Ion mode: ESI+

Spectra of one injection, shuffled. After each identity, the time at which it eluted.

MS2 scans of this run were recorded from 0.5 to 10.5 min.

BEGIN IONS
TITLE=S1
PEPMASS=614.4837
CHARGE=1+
87.0451 5
89.0594 38 C4H9O2+
99.1140 9
111.1192 4
117.0903 4 C6H13O2+
133.0861 30 C6H13O3+
161.1172 3 C8H17O3+
169.1968 10
175.1378 4
177.1145 18 C11H15NO+•
178.1206 4
213.2220 7
219.1258 5 C13H17NO2+•
221.1367 6
223.1224 4
227.2378 4
257.2487 13
265.1582 4 C19H21O+
283.1752 6 C12H27O7+
301.2810 6
307.2105 13 C15H31O6+
307.2635 5 C20H35O2+
309.1962 3
316.2933 4
415.2541 23 C18H39O10+
416.2578 3
597.4563 18 C31H65O10+ (loss of NH3)
598.4572 9
603.4147 3
611.3796 10
611.4256 3
611.4703 7
611.9109 18
612.4142 15
612.9167 4
614.4833 100 precursor
END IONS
The ion is C31H68NO10+. Likely class: Organooxygen compounds. Elutes at 6.6 min.

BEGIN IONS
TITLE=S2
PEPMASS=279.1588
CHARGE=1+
81.0699 4
95.0667 5
97.1010 3
121.0271 5
139.0509 3
149.0225 100 C8H5O3+
150.0271 12
167.0360 9
223.0961 3
229.1021 4
243.1307 3
255.0922 4
257.0868 6
263.2343 11
END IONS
C16H23O4+; most likely C16H22O4 as [M+H]+. No structure assigned. Likely class: Benzene and substituted derivatives. Elutes at 6.1 min.
Candidates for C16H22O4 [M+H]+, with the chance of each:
  0.07 Diisobutyl phthalate, CC(C)COC(=O)c1ccccc1C(=O)OCC(C)C
  0.05 Dibutyl phthalate, CCCCOC(=O)c1ccccc1C(=O)OCCCC
  0.88 not listed

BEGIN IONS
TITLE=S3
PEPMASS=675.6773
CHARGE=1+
282.2793 3
303.3038 7 C22H39+
309.2800 3
321.3138 9 C22H41O+
322.3204 4
338.3423 100 C22H44NO+
339.3483 31
673.4770 13
END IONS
The ion is C44H87N2O2+. Likely class: Fatty Acyls. Elutes at 8.2 min.

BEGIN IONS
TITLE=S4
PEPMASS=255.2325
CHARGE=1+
81.0675 15
83.0849 36 C6H11+
84.0742 11
85.0651 11 C5H9O+
93.0701 20 C7H9+
97.0992 24
99.0799 13 C6H11O+
101.0576 14
109.1012 27 C8H13+
111.0796 24 C7H11O+
111.1140 15
121.0993 11
125.0934 39
125.1337 15
126.1061 9
129.0893 17
133.0594 8
135.1174 32 C10H15+
137.1295 16
137.9887 8
139.1094 33
143.1093 15
149.1318 12
151.1491 8
153.1298 18
157.1273 11
163.1485 27
167.1379 14
177.1689 10
181.1618 16
219.2108 100 C16H27+ (loss of 2 H2O)
220.2156 11
237.2207 90 C16H29O+ (loss of H2O)
238.2292 32
239.1526 15
253.1600 9
END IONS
The ion is C16H31O2+. Elutes at 5.5 min.

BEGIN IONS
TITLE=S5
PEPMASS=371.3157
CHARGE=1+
101.0595 27 C5H9O2+
111.0426 21
113.1318 4
129.0541 100 C6H9O3+
147.0643 41 C6H11O4+
241.1786 8 C14H25O3+
242.1811 3
259.1947 5
352.3598 4
END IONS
Level 3: C22H42O4 | [M+H]+ | Di(2-ethylhexyl) adipate or isomer | C(CCC)C(CC)COC(=O)CCCCC(=O)OCC(CC)CCCC. Belongs to Fatty Acyls. Elutes at 8.1 min.
